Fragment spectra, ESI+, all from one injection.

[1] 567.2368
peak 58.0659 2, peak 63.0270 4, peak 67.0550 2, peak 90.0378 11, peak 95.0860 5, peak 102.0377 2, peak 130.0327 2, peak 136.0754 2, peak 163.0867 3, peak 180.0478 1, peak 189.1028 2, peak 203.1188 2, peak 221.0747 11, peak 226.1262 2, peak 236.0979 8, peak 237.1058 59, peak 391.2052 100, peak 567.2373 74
Unknown. Retention time: 2.4 min.

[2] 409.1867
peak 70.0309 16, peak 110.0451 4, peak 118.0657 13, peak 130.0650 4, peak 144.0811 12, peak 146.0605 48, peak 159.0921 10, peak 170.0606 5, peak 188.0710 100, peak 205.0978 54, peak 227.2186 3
Ion formula C22H25N4O4+; adduct and structure open. Estimated probability 0.99. Retention time: 1.4 min.
Peaks: m/z 205.0978 C11H13N2O2+ | m/z 188.0710 C11H10NO2+ | m/z 170.0606 C11H8NO+ | m/z 159.0921 C10H11N2+ | m/z 146.0605 C9H8NO+ | m/z 144.0811 C10H10N+ | m/z 130.0650 C9H8N+ | m/z 118.0657 C8H8N+

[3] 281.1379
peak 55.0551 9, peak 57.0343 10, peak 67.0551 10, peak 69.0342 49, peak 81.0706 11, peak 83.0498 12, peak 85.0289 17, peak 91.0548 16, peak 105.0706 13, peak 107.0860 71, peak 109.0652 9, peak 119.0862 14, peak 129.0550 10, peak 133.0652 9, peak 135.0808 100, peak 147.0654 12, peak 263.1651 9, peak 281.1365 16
Ion formula C15H21O5+; adduct and structure open. Estimated probability 1.00. Retention time: 2.6 min.
Peaks: m/z 281.1365 precursor | m/z 147.0654 C6H11O4+ (loss of C9H10O) | m/z 135.0808 C9H11O+ (loss of C6H10O4) | m/z 133.0652 C9H9O+ (loss of C6H12O4) | m/z 129.0550 C6H9O3+ (loss of C9H12O2) | m/z 119.0862 C9H11+ (loss of C6H10O5) | m/z 109.0652 C7H9O+ (loss of C8H12O4) | m/z 107.0860 C8H11+ (loss of C7H10O5) | m/z 105.0706 C8H9+ (loss of C7H12O5) | m/z 91.0548 C7H7+ (loss of C8H14O5) | m/z 85.0289 C4H5O2+ (loss of C11H16O3) | m/z 83.0498 C5H7O+ (loss of C10H14O4) | m/z 81.0706 C6H9+ | m/z 69.0342 C4H5O+ | m/z 67.0551 C5H7+ | m/z 57.0343 C3H5O+ | m/z 55.0551 C4H7+
Ranked candidates for C15H22O6 [M+H-H2O]+: 27% Cc1ccc(C2OC(CO)C(O)C(C(O)CO)O2)cc1C | 9% Cc1ccc(C2OCC(O)C(C(O)C(O)CO)O2)cc1C | 7% Cc1ccc(C2OCC(O)C(C(O)C(O)CO)O2)c(C)c1 | 57% none of these

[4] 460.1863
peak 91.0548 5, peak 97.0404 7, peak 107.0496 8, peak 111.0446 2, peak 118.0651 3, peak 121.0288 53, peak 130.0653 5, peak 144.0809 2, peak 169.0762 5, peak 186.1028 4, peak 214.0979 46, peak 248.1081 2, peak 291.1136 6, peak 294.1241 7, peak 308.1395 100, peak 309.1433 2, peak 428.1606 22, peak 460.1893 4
Ion formula C26H26N3O5+; adduct and structure open. Estimated probability 0.96. Retention time: 2.6 min.
Peaks: m/z 460.1893 precursor | m/z 308.1395 C18H18N3O2+ (loss of C8H8O3) | m/z 294.1241 C17H16N3O2+ (loss of C9H10O3) | m/z 291.1136 C18H15N2O2+ (loss of C8H11NO3) | m/z 214.0979 C12H12N3O+ | m/z 186.1028 C11H12N3+ | m/z 169.0762 C11H9N2+ | m/z 130.0653 C9H8N+ | m/z 121.0288 C7H5O2+ | m/z 107.0496 C7H7O+ | m/z 97.0404 C4H5N2O+ | m/z 91.0548 C7H7+

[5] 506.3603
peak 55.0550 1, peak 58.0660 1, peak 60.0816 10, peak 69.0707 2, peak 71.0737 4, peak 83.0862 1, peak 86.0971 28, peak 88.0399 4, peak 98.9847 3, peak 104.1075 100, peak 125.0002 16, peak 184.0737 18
Ion C26H53NO6P+, likely [M+H]+ of C26H52NO6P; structure open. Estimated probability 0.93. Retention time: 3.0 min.
Peaks: m/z 184.0737 C5H15NO4P+ | m/z 125.0002 C2H6O4P+ | m/z 104.1075 C5H14NO+ | m/z 88.0399 C3H6NO2+ | m/z 86.0971 C5H12N+ | m/z 60.0816 C3H10N+

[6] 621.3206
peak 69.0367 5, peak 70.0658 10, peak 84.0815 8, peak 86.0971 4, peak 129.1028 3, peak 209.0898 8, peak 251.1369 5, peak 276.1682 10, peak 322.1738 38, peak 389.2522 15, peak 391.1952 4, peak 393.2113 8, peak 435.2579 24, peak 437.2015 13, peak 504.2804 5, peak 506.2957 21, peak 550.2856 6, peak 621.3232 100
Ion C27H46N6NaO9+, likely [M+Na]+ of C27H46N6O9; structure open. Estimated probability 0.95. Retention time: 2.3 min.
Peaks: m/z 621.3232 precursor | m/z 550.2856 C24H41N5NaO8+ (loss of C3H5NO) | m/z 506.2957 C23H41N5NaO6+ (loss of C4H5NO3) | m/z 504.2804 C23H39N5NaO6+ (loss of C4H7NO3) | m/z 322.1738 C11H24N5O6+ | m/z 276.1682 C10H22N5O4+ | m/z 129.1028 C6H13N2O+ | m/z 86.0971 C5H12N+ | m/z 84.0815 C5H10N+ | m/z 70.0658 C4H8N+

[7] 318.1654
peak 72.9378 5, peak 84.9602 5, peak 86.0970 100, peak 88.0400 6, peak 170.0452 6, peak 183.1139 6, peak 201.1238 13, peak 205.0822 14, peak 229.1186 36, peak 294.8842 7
Ion C13H24N3O6+, likely [M+H]+ of C13H23N3O6; structure open. Likely class: Polypeptides. Estimated probability 0.98. Retention time: 1.1 min.
Peaks: m/z 229.1186 C10H17N2O4+ (loss of C3H7NO2) | m/z 205.0822 C7H13N2O5+ (loss of C6H11NO) | m/z 201.1238 C9H17N2O3+ (loss of C4H7NO3) | m/z 183.1139 C9H15N2O2+ (loss of C4H9NO4) | m/z 170.0452 C7H8NO4+ (loss of C6H16N2O2) | m/z 88.0400 C3H6NO2+ | m/z 86.0970 C5H12N+
Ranked candidates for C13H23N3O6 [M+H]+: 43% Ile-Asp-Ala, CCC(C)C(N)C(=O)NC(CC(=O)O)C(=O)NC(C)C(=O)O | 9% Leu-Asp-Ala, CC(C)CC(N)C(=O)NC(CC(=O)O)C(=O)NC(C)C(=O)O | 48% none of these

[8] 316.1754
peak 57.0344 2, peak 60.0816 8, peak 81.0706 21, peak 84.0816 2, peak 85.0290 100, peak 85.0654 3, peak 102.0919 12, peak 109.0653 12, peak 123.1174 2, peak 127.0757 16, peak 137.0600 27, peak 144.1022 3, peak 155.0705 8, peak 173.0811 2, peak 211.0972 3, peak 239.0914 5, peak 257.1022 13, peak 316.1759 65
Lipid: CAR 8:2;O2 (C15H25NO6, [M+H]+). Only the carbons, unsaturation and extra oxygens of the chain are known. Retention time: 2.2 min.
Peaks: m/z 316.1759 precursor | m/z 257.1022 C12H17O6+ (loss of C3H9N) | m/z 155.0705 C8H11O3+ (loss of C7H15NO3) | m/z 137.0600 C8H9O2+ (loss of C7H17NO4) | m/z 127.0757 C7H11O2+ (loss of C8H15NO4) | m/z 109.0653 C7H9O+ | m/z 102.0919 C5H12NO+ | m/z 85.0290 C4H5O2+ | m/z 81.0706 C6H9+ | m/z 60.0816 C3H10N+

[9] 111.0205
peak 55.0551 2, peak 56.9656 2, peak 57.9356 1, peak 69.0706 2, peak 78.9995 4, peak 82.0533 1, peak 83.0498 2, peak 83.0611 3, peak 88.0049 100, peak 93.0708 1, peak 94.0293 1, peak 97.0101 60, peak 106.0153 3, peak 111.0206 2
Unknown. Retention time: 2.2 min.

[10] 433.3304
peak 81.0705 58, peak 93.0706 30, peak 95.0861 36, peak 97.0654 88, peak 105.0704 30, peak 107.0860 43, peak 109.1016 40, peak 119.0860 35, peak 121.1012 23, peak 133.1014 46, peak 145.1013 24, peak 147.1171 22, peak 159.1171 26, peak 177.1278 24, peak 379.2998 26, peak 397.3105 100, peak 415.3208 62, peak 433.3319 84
Ion formula C27H45O4+; adduct and structure open. Estimated probability 0.99. Retention time: 2.8 min.
Peaks: m/z 433.3319 precursor | m/z 397.3105 C27H41O2+ (loss of 2 H2O) | m/z 379.2998 C27H39O+ (loss of 3 H2O) | m/z 177.1278 C12H17O+ | m/z 159.1171 C12H15+ | m/z 147.1171 C11H15+ | m/z 145.1013 C11H13+ | m/z 133.1014 C10H13+ | m/z 121.1012 C9H13+ | m/z 119.0860 C9H11+ | m/z 109.1016 C8H13+ | m/z 107.0860 C8H11+ | m/z 105.0704 C8H9+ | m/z 97.0654 C6H9O+ | m/z 95.0861 C7H11+ | m/z 93.0706 C7H9+ | m/z 81.0705 C6H9+

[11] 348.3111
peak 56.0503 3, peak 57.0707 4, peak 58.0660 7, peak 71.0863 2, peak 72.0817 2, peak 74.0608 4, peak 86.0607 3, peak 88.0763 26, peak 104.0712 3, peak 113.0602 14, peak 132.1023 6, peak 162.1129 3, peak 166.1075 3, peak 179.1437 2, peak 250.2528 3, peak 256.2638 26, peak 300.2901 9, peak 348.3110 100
Ion formula C19H42NO4+; adduct and structure open. Estimated probability 0.97. Retention time: 2.8 min.
Peaks: m/z 348.3110 precursor | m/z 300.2901 C18H38NO2+ (loss of CH4O2) | m/z 256.2638 C16H34NO+ (loss of C3H8O3) | m/z 179.1437 C12H19O+ (loss of C7H23NO3) | m/z 166.1075 C6H16NO4+ (loss of C13H26) | m/z 162.1129 C7H16NO3+ (loss of C12H26O) | m/z 132.1023 C6H14NO2+ | m/z 113.0602 C6H9O2+ | m/z 104.0712 C4H10NO2+ | m/z 88.0763 C4H10NO+ | m/z 86.0607 C4H8NO+ | m/z 74.0608 C3H8NO+ | m/z 72.0817 C4H10N+ | m/z 71.0863 C5H11+ | m/z 58.0660 C3H8N+ | m/z 57.0707 C4H9+ | m/z 56.0503 C3H6N+

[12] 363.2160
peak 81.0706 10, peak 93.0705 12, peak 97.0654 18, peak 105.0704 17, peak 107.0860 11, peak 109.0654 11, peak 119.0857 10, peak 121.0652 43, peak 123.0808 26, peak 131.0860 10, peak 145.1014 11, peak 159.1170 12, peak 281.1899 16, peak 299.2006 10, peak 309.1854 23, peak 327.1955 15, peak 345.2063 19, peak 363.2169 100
Ion C21H31O5+, likely [M+H]+ of C21H30O5; structure open. Likely class: Steroids and steroid derivatives. Estimated probability 0.99. Retention time: 2.6 min.
Peaks: m/z 363.2169 precursor | m/z 345.2063 C21H29O4+ (loss of H2O) | m/z 309.1854 C21H25O2+ (loss of 3 H2O) | m/z 159.1170 C12H15+ | m/z 145.1014 C11H13+ | m/z 131.0860 C10H11+ | m/z 123.0808 C8H11O+ | m/z 121.0652 C8H9O+ | m/z 119.0857 C9H11+ | m/z 109.0654 C7H9O+ | m/z 107.0860 C8H11+ | m/z 105.0704 C8H9+ | m/z 97.0654 C6H9O+ | m/z 93.0705 C7H9+ | m/z 81.0706 C6H9+
Ranked candidates for C21H30O5 [M+H]+: 13% Hydrocortisone, CC12CCC(=O)C=C1CCC1C2C(O)CC2(C)C1CCC2(O)C(=O)CO | 7% 6-Hydroxycorticosterone, CC12CCC(=O)C=C1C(O)CC1C2C(O)CC2(C)C(C(=O)CO)CCC12 | 6% CC12CCC(=O)C=C1CCC1C2C(O)CC2(C=O)C(C(O)CO)CCC12 | 5% CC12CCC(=O)C=C1CCC1C2C(O)CC2(C)C(C(=O)C(O)O)CCC12 | 69% none of these

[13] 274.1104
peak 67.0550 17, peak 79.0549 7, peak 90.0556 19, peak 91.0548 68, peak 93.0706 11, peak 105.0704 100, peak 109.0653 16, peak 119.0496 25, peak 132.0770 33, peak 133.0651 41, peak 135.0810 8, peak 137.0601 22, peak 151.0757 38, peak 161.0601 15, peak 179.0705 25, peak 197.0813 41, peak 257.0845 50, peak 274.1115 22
Tentative composition C12H20NO4S+. Estimated probability 0.80. Retention time: 2.2 min.
Peaks: m/z 274.1115 precursor | m/z 257.0845 C12H17O4S+ (loss of NH3) | m/z 197.0813 C10H13O4+ (loss of C2H7NS) | m/z 179.0705 C10H11O3+ (loss of C2H9NOS) | m/z 161.0601 C10H9O2+ (loss of C2H11NO2S) | m/z 151.0757 C9H11O2+ (loss of C3H9NO2S) | m/z 137.0601 C8H9O2+ (loss of C4H11NO2S) | m/z 135.0810 C9H11O+ (loss of C3H9NO3S) | m/z 133.0651 C9H9O+ (loss of C3H11NO3S) | m/z 119.0496 C8H7O+ (loss of C4H13NO3S) | m/z 109.0653 C7H9O+ (loss of C5H11NO3S) | m/z 105.0704 C8H9+ (loss of C4H11NO4S) | m/z 93.0706 C7H9+ (loss of C5H11NO4S) | m/z 91.0548 C7H7+ (loss of C5H13NO4S) | m/z 79.0549 C6H7+ (loss of C6H13NO4S) | m/z 67.0550 C5H7+

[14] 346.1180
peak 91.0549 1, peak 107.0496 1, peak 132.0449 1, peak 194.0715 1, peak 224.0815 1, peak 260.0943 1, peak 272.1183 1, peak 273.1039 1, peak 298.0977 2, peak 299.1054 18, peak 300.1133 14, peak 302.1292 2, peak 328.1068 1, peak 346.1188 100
Ion C20H16N3O3+, likely [M+H]+ of C20H15N3O3; structure open. Estimated probability 0.96. Retention time: 2.6 min.
Peaks: m/z 346.1188 precursor | m/z 302.1292 C19H16N3O+ (loss of CO2) | m/z 300.1133 C19H14N3O+ (loss of CH2O2) | m/z 299.1054 C19H13N3O+• | m/z 298.0977 C19H12N3O+ (loss of CH4O2) | m/z 273.1039 C18H13N2O+ (loss of C2H3NO2) | m/z 107.0496 C7H7O+

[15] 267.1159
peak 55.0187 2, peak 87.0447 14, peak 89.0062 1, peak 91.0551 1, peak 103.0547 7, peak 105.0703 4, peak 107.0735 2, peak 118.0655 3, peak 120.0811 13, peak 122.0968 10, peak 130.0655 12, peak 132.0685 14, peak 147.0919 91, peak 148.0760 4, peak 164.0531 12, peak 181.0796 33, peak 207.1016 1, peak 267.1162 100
Ion C13H19N2O2S+, likely [M+H]+ of C13H18N2O2S; structure open. Likely class: Benzene and substituted derivatives. Estimated probability 0.80. Retention time: 2.4 min.
Peaks: m/z 267.1162 precursor | m/z 181.0796 C9H13N2S+ (loss of C4H6O2) | m/z 164.0531 C9H10NS+ (loss of C4H9NO2) | m/z 147.0919 C9H11N2+ (loss of C4H8O2S) | m/z 132.0685 C8H8N2+• | m/z 130.0655 C9H8N+ (loss of C4H11NO2S) | m/z 122.0968 C8H12N+ (loss of C5H7NO2S) | m/z 120.0811 C8H10N+ (loss of C5H9NO2S) | m/z 105.0703 C8H9+ (loss of C5H10N2O2S) | m/z 103.0547 C8H7+ (loss of C5H12N2O2S) | m/z 87.0447 C4H7O2+ (loss of C9H12N2S)
Ranked candidates for C13H18N2O2S [M+H]+: 8% COCCC(=O)SC(N)=Nc1c(C)cccc1C | 4% COC(=O)CCSC(N)=Nc1c(C)cccc1C (in silico) | 88% none of these

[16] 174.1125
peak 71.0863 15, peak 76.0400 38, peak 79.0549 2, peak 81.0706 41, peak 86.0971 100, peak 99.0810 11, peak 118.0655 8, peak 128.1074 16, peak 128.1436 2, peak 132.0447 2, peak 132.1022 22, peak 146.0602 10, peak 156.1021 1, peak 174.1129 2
Ion C8H16NO3+, likely [M+H]+ of C8H15NO3; structure open. Likely class: Carboxylic acids and derivatives. Estimated probability 0.96. Retention time: 2.3 min.
Peaks: m/z 174.1129 precursor | m/z 132.1022 C6H14NO2+ (loss of C2H2O) | m/z 128.1074 C7H14NO+ (loss of CH2O2) | m/z 99.0810 C6H11O+ (loss of C2H5NO2) | m/z 86.0971 C5H12N+ (loss of C3H4O3) | m/z 81.0706 C6H9+ (loss of C2H7NO3) | m/z 76.0400 C2H6NO2+ (loss of C6H10O) | m/z 71.0863 C5H11+ (loss of C3H5NO3)
Ranked candidates for C8H15NO3 [M+H]+: 7% N-acetyl-d-norleucine, CCCCC(NC(C)=O)C(=O)O | 4% N-acetyl-l-leucine, CC(=O)NC(CC(C)C)C(=O)O | 89% none of these

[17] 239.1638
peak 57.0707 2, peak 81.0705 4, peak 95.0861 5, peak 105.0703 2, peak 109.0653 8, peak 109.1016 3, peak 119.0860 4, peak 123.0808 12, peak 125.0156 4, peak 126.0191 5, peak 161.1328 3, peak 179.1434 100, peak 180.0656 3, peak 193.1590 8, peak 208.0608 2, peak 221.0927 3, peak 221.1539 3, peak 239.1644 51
Ion formula C14H23O3+; adduct and structure open. Estimated probability 1.00. Retention time: 3.0 min.
Peaks: m/z 239.1644 precursor | m/z 193.1590 C13H21O+ (loss of CH2O2) | m/z 179.1434 C12H19O+ (loss of C2H4O2) | m/z 123.0808 C8H11O+ (loss of C6H12O2) | m/z 109.0653 C7H9O+ (loss of C7H14O2) | m/z 95.0861 C7H11+ (loss of C7H12O3) | m/z 81.0705 C6H9+ (loss of C8H14O3)

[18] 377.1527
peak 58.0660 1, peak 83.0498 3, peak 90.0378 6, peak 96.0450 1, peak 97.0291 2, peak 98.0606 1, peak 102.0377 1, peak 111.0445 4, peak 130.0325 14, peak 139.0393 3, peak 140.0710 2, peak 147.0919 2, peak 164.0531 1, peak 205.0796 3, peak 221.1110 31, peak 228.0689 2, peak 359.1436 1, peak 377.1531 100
Tentative composition C19H25N2O4S+. Estimated probability 0.53. Retention time: 2.4 min.
Peaks: m/z 377.1531 precursor | m/z 359.1436 C19H23N2O3S+ (loss of H2O) | m/z 221.1110 C12H17N2S+ (loss of C7H8O4) | m/z 205.0796 C11H13N2S+ (loss of C8H12O4) | m/z 164.0531 C9H10NS+ | m/z 147.0919 C9H11N2+ | m/z 140.0710 C7H10NO2+ | m/z 139.0393 C7H7O3+ | m/z 130.0325 C5H8NOS+ | m/z 111.0445 C6H7O2+ | m/z 102.0377 C4H8NS+ | m/z 98.0606 C5H8NO+ | m/z 97.0291 C5H5O2+ | m/z 90.0378 C3H8NS+ | m/z 83.0498 C5H7O+ | m/z 58.0660 C3H8N+

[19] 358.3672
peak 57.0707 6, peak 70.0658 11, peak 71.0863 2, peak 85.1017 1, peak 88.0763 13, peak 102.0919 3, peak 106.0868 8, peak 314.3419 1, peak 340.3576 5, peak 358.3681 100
Ion formula C22H48NO2+; adduct and structure open. Estimated probability 1.00. Retention time: 3.0 min.
Peaks: m/z 358.3681 precursor | m/z 340.3576 C22H46NO+ (loss of H2O) | m/z 85.1017 C6H13+ | m/z 71.0863 C5H11+ | m/z 57.0707 C4H9+

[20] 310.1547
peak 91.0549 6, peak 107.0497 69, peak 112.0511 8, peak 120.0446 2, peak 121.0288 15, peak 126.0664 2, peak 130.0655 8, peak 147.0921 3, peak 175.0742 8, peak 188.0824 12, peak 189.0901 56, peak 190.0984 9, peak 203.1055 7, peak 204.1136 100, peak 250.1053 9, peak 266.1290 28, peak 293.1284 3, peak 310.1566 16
Ion C18H20N3O2+, likely [M+H]+ of C18H19N3O2; structure open. Estimated probability 0.88. Retention time: 2.4 min.
Peaks: m/z 310.1566 precursor | m/z 266.1290 C16H16N3O+ (loss of C2H4O) | m/z 204.1136 C11H14N3O+ (loss of C7H6O) | m/z 190.0984 C10H12N3O+ (loss of C8H8O) | m/z 189.0901 C10H11N3O+• | m/z 188.0824 C10H10N3O+ (loss of C8H10O) | m/z 130.0655 C9H8N+ (loss of C9H12N2O2) | m/z 121.0288 C7H5O2+ (loss of C11H15N3) | m/z 112.0511 C4H6N3O+ (loss of C14H14O) | m/z 107.0497 C7H7O+ | m/z 91.0549 C7H7+

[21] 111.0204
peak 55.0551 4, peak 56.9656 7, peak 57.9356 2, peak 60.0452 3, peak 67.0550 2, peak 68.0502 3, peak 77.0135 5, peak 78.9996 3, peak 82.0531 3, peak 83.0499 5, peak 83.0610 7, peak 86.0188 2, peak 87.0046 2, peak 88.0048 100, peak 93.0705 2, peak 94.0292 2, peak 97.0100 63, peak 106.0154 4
No annotation. Retention time: 0.9 min.

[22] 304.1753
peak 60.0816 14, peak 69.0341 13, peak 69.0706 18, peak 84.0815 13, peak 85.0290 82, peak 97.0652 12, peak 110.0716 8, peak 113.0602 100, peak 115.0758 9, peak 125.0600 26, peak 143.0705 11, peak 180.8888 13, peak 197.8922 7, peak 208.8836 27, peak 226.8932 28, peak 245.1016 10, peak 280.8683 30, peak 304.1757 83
Fragments are those of a acylcarnitine. Mass fits CAR 7:1;O2, C14H25NO6, as [M+H]+. Retention time: 2.0 min.
Peaks: m/z 304.1757 precursor | m/z 143.0705 C7H11O3+ (loss of C7H15NO3) | m/z 125.0600 C7H9O2+ (loss of C7H17NO4) | m/z 115.0758 C6H11O2+ (loss of C8H15NO4) | m/z 113.0602 C6H9O2+ (loss of C8H17NO4) | m/z 97.0652 C6H9O+ | m/z 85.0290 C4H5O2+ | m/z 84.0815 C5H10N+ | m/z 69.0706 C5H9+ | m/z 69.0341 C4H5O+ | m/z 60.0816 C3H10N+

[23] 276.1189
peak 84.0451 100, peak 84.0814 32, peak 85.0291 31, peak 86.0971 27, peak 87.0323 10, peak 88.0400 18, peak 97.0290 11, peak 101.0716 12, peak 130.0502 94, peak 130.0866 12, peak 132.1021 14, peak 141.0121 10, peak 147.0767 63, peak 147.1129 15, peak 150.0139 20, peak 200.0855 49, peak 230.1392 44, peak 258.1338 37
Ion formula C10H18N3O6+; adduct and structure open. Estimated probability 0.99. Retention time: 0.4 min.
Peaks: m/z 147.1129 C6H15N2O2+ (loss of C4H3NO4) | m/z 147.0767 C5H11N2O3+ (loss of C5H7NO3) | m/z 132.1021 C6H14NO2+ (loss of C4H4N2O4) | m/z 130.0866 C6H12NO2+ (loss of C4H6N2O4) | m/z 130.0502 C5H8NO3+ (loss of C5H10N2O3) | m/z 101.0716 C4H9N2O+ (loss of C6H9NO5) | m/z 97.0290 C5H5O2+ (loss of C5H13N3O4) | m/z 88.0400 C3H6NO2+ (loss of C7H12N2O4) | m/z 86.0971 C5H12N+ (loss of C5H6N2O6) | m/z 85.0291 C4H5O2+ (loss of C6H13N3O4) | m/z 84.0814 C5H10N+ (loss of C5H8N2O6) | m/z 84.0451 C4H6NO+ (loss of C6H12N2O5)

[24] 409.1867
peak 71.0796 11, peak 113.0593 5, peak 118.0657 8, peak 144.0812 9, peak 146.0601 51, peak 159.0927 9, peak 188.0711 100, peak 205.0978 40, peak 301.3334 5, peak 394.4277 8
Ion formula C22H25N4O4+; adduct and structure open. Estimated probability 0.99. Retention time: 0.8 min.
Peaks: m/z 205.0978 C11H13N2O2+ | m/z 188.0711 C11H10NO2+ | m/z 159.0927 C10H11N2+ | m/z 146.0601 C9H8NO+ | m/z 144.0812 C10H10N+ | m/z 118.0657 C8H8N+
Ranked candidates for C11H12N2O2 [2M+H]+: 30% Tryptophan, NC(Cc1c[nH]c2ccccc12)C(=O)O | 70% none of these

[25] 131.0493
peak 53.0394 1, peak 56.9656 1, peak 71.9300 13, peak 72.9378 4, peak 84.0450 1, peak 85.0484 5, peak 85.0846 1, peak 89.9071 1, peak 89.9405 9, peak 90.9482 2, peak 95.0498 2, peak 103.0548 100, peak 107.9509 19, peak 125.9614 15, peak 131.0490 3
C9H8O2, seen as [M+H-H2O]+. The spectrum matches Cinnamic acid, O=C(O)C=Cc1ccccc1 (MSI level 2). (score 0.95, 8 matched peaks). Retention time: 0.7 min.
Peaks: m/z 131.0490 precursor | m/z 103.0548 C8H7+ (loss of CO)

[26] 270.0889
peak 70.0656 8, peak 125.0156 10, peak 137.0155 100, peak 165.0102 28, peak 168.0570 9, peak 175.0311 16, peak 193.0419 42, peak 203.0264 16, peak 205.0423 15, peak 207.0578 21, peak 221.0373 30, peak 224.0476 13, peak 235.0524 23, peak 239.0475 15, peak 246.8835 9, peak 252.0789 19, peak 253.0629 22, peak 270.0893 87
Ion formula C13H17ClNO3+; adduct and structure open. Estimated probability 0.92. Retention time: 2.1 min.
Peaks: m/z 270.0893 precursor | m/z 253.0629 C13H14ClO3+ (loss of NH3) | m/z 252.0789 C13H15ClNO2+ (loss of H2O) | m/z 239.0475 C12H12ClO3+ (loss of CH5N) | m/z 235.0524 C13H12ClO2+ (loss of H2O + NH3) | m/z 224.0476 C11H11ClNO2+ (loss of C2H6O) | m/z 221.0373 C12H10ClO2+ (loss of CH7NO) | m/z 207.0578 C12H12ClO+ (loss of CH5NO2) | m/z 205.0423 C12H10ClO+ (loss of CH7NO2) | m/z 203.0264 C12H8ClO+ (loss of CH9NO2) | m/z 193.0419 C11H10ClO+ (loss of C2H7NO2) | m/z 175.0311 C11H8Cl+ (loss of C2H9NO3) | m/z 165.0102 C9H6ClO+ (loss of C4H11NO2) | m/z 137.0155 C8H6Cl+ (loss of C5H11NO3) | m/z 125.0156 C7H6Cl+ (loss of C6H11NO3)

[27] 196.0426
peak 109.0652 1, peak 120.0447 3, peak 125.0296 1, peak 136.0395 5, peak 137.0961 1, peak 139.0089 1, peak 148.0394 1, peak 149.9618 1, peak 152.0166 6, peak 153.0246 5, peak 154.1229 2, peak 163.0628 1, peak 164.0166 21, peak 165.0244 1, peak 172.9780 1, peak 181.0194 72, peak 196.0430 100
Ion C9H10NO2S+, likely [M+H]+ of C9H9NO2S; structure open. Estimated probability 0.82. Retention time: 2.6 min.
Peaks: m/z 196.0430 precursor | m/z 181.0194 C8H7NO2S+• | m/z 164.0166 C8H6NOS+ (loss of CH4O) | m/z 152.0166 C7H6NOS+ (loss of C2H4O) | m/z 136.0395 C7H6NO2+ (loss of C2H4S) | m/z 120.0447 C7H6NO+ (loss of C2H4OS)

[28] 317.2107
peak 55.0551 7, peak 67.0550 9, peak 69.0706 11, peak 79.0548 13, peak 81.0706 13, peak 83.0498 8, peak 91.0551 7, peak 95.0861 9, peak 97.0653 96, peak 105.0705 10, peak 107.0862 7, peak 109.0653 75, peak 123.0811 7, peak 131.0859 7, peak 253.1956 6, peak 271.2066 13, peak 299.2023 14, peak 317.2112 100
Level 3: related to the [M+H]+ ion of testosterone acetate, CC(=O)OC1CCC2C3CCC4=CC(=O)CCC4(C)C3CCC12C, with -CH2 (-14.0157 Da). Ion C20H29O3+, neutral C20H28O3. Suggests one CH2 fewer (demethylated form or lower homolog). The scaffold is a hypothesis. Retention time: 2.8 min.
Peaks: m/z 317.2112 precursor | m/z 131.0859 C10H11+ (loss of C10H18O3) | m/z 123.0811 C8H11O+ (loss of C12H18O2) | m/z 109.0653 C7H9O+ | m/z 107.0862 C8H11+ | m/z 105.0705 C8H9+ | m/z 97.0653 C6H9O+ | m/z 95.0861 C7H11+ | m/z 91.0551 C7H7+ | m/z 83.0498 C5H7O+ | m/z 81.0706 C6H9+ | m/z 79.0548 C6H7+ | m/z 69.0706 C5H9+ | m/z 67.0550 C5H7+ | m/z 55.0551 C4H7+

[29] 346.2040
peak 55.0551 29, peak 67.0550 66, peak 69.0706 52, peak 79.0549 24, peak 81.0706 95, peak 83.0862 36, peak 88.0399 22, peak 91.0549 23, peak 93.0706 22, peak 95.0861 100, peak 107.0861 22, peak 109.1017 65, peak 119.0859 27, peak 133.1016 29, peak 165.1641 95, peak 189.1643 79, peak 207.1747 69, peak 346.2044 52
Ion formula C17H32NO4S+; adduct and structure open. Estimated probability 0.97. Retention time: 2.7 min.
Peaks: m/z 346.2044 precursor | m/z 207.1747 C14H23O+ (loss of C3H9NO3S) | m/z 189.1643 C14H21+ (loss of C3H11NO4S) | m/z 165.1641 C12H21+ (loss of C5H11NO4S) | m/z 133.1016 C10H13+ | m/z 119.0859 C9H11+ | m/z 109.1017 C8H13+ | m/z 107.0861 C8H11+ | m/z 95.0861 C7H11+ | m/z 93.0706 C7H9+ | m/z 91.0549 C7H7+ | m/z 88.0399 C3H6NO2+ | m/z 83.0862 C6H11+ | m/z 81.0706 C6H9+ | m/z 79.0549 C6H7+ | m/z 69.0706 C5H9+ | m/z 67.0550 C5H7+ | m/z 55.0551 C4H7+

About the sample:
Organism: Mus musculus
Instrument: Q Exactive Plus
Study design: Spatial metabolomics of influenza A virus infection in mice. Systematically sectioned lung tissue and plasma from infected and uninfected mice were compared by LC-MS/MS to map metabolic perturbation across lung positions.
Material: plasma
Latitude and longitude as deposited: 35.19 N, 97.44 W
Treatment: influenza A virus infection
Extract: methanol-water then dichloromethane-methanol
Health: influenza
Method: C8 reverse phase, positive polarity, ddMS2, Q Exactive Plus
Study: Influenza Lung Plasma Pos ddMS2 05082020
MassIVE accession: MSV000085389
